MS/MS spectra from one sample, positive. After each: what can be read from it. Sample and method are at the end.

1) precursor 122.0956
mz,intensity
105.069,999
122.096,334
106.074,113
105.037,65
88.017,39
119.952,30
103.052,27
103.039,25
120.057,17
Ion formula C8H12N+; adduct and structure open. Likely class: Benzene and substituted derivatives. Confidence 1.00. Observed at 5.4 min.
Annotated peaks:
- 105.069 C8H9+
- 122.096 C8H12N+ precursor

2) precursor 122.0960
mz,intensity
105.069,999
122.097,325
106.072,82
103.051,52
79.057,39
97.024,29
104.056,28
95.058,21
Ion formula C8H12N+; adduct and structure open. Likely class: Benzene and substituted derivatives. Confidence 1.00. Observed at 5.4 min.
Annotated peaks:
- 105.069 C8H9+
- 122.097 C8H12N+ precursor

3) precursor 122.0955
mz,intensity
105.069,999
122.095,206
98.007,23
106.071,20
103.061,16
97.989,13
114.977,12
Ion formula C8H12N+; adduct and structure open. Likely class: Benzene and substituted derivatives. Confidence 0.99. Observed at 5.5 min.
Annotated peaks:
- 105.069 C8H9+
- 122.095 C8H12N+ precursor

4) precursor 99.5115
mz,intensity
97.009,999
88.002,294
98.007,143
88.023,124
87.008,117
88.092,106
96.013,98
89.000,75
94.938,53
Not annotated. Observed at 5.6 min.

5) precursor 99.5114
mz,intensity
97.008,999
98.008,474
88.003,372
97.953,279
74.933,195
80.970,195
No annotation. Observed at 6.5 min.

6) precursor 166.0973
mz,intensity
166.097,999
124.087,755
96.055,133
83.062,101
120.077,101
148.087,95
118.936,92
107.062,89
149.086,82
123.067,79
Likely formula C8H11N3O ([M+H]+, ion C8H12N3O+). Confidence 0.94. Observed at 6.9 min.
Annotated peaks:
- 83.062 C4H7N2+
- 96.055 C4H6N3+
- 107.062 C6H7N2+
- 124.087 C6H10N3+
- 148.087 C8H10N3+
- 166.097 C8H12N3O+ precursor
Candidates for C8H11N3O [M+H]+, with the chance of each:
- 0.07 CC(=O)Nc1cc(C)cc(N)n1 (in silico)
- 0.05 CC(=O)Nc1ccc(C)c(N)n1 (in silico)
- 0.05 CC(=O)Nc1nc(N)ccc1C (in silico)
- 0.83 not listed

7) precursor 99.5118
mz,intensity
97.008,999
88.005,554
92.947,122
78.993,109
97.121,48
Unassigned. Observed at 7.1 min.

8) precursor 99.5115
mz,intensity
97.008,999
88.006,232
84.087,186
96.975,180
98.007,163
Unknown. Observed at 7.6 min.

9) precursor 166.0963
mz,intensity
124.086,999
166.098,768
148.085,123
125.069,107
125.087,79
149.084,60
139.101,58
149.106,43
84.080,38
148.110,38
Likely formula C8H11N3O ([M+H]+, ion C8H12N3O+). Likely class: Organonitrogen compounds. Confidence 0.95. Observed at 8.0 min.
Annotated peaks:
- 124.086 C6H10N3+
- 125.069 C6H9N2O+
- 148.085 C8H10N3+
- 166.098 C8H12N3O+ precursor
Candidates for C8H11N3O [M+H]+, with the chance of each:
- 0.08 N-(2,5-dimethylpyrimidin-4-yl)acetamide, CC(=O)Nc1nc(C)ncc1C (in silico)
- 0.06 N-(2,6-dimethylpyrimidin-4-yl)acetamide, CC(=O)Nc1cc(C)nc(C)n1 (in silico)
- 0.06 N-(4,6-dimethylpyrimidin-2-yl)acetamide, CC(=O)Nc1nc(C)cc(C)n1
- 0.80 not listed

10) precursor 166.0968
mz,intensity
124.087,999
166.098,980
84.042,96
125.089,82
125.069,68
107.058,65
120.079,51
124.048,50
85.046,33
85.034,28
Likely formula C8H11N3O ([M+H]+, ion C8H12N3O+). Likely class: Organonitrogen compounds. Confidence 0.97. Observed at 8.6 min.
Annotated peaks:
- 124.087 C6H10N3+
- 125.069 C6H9N2O+
- 166.098 C8H12N3O+ precursor
Candidates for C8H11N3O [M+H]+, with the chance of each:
- 0.05 N-(4,6-dimethylpyrimidin-2-yl)acetamide, CC(=O)Nc1nc(C)cc(C)n1
- 0.05 N-(2,5-dimethylpyrimidin-4-yl)acetamide, CC(=O)Nc1nc(C)ncc1C (in silico)
- 0.90 not listed

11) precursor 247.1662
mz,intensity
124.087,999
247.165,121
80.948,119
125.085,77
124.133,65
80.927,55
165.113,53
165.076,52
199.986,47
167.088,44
Ion formula C12H19N6+; adduct and structure open. Confidence 0.92. Observed at 9.5 min.
Annotated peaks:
- 124.087 C6H10N3+
- 165.113 C8H13N4+
- 247.165 C12H19N6+ precursor

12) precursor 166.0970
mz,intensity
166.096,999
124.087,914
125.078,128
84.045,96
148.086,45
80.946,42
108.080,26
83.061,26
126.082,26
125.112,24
Likely formula C8H11N3O ([M+H]+, ion C8H12N3O+). Confidence 0.89. Observed at 9.6 min.
Annotated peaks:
- 84.045 C4H6NO+
- 124.087 C6H10N3+
- 148.086 C8H10N3+
- 166.096 C8H12N3O+ precursor
Candidates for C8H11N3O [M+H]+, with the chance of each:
- 0.08 CC(=O)Nc1ccc(C)c(N)n1 (in silico)
- 0.04 CC(=O)Nc1cc(C)cc(N)n1 (in silico)
- 0.03 CC(=O)Nc1nc(N)ccc1C (in silico)
- 0.85 not listed

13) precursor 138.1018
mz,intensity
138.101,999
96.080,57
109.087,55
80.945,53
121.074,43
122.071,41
Likely formula C7H11N3 ([M+H]+, ion C7H12N3+). Confidence 0.91. Observed at 9.9 min.
Annotated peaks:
- 96.080 C6H10N+
- 121.074 C7H9N2+
- 122.071 C6H8N3+
- 138.101 C7H12N3+ precursor
Candidates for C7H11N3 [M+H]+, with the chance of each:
- 0.12 4-ethyl-6-methylpyrimidin-2-amine, CCc1cc(C)nc(N)n1
- 0.04 1,4-dimethyl-6-methylidenepyrimidin-2-amine, C=C1C=C(C)N=C(N)N1C
- 0.04 5,5-dimethyl-1,3-diazepin-2-amine, CC1(C)C=CN=C(N)N=C1
- 0.80 not listed

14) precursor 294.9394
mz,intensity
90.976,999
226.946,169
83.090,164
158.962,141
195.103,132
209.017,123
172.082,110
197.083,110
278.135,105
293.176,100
Not annotated. Observed at 9.9 min.

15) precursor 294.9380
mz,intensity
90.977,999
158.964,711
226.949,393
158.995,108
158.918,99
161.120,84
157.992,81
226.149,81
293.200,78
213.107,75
Unassigned. Observed at 10.0 min.

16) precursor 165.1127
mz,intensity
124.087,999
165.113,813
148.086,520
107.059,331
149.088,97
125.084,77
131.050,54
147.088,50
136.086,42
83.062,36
Ion formula C8H13N4+; adduct and structure open. Confidence 1.00. Observed at 10.0 min.
Annotated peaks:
- 107.059 C6H7N2+
- 124.087 C6H10N3+
- 136.086 C7H10N3+
- 148.086 C8H10N3+
- 165.113 C8H13N4+ precursor

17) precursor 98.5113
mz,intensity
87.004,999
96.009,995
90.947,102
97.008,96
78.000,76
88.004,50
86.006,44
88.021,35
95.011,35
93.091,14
Unassigned. Observed at 10.1 min.

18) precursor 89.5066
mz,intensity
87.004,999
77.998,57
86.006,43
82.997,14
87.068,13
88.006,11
No annotation. Observed at 10.2 min.

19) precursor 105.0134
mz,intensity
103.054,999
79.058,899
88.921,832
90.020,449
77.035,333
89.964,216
No confident match or formula. Observed at 10.3 min.

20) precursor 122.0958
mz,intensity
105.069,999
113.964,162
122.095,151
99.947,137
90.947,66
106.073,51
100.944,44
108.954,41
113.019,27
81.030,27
Ion formula C8H12N+; adduct and structure open. Likely class: Benzene and substituted derivatives. Confidence 0.98. Observed at 10.3 min.
Annotated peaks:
- 105.069 C8H9+
- 122.095 C8H12N+ precursor

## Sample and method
Study organism: Escherichia coli
Instrument: maXis 4G
Study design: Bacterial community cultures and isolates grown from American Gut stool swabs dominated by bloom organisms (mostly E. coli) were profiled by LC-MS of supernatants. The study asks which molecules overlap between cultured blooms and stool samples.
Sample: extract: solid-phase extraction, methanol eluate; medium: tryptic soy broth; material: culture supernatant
Dataset: AMG Bloom Attack
MassIVE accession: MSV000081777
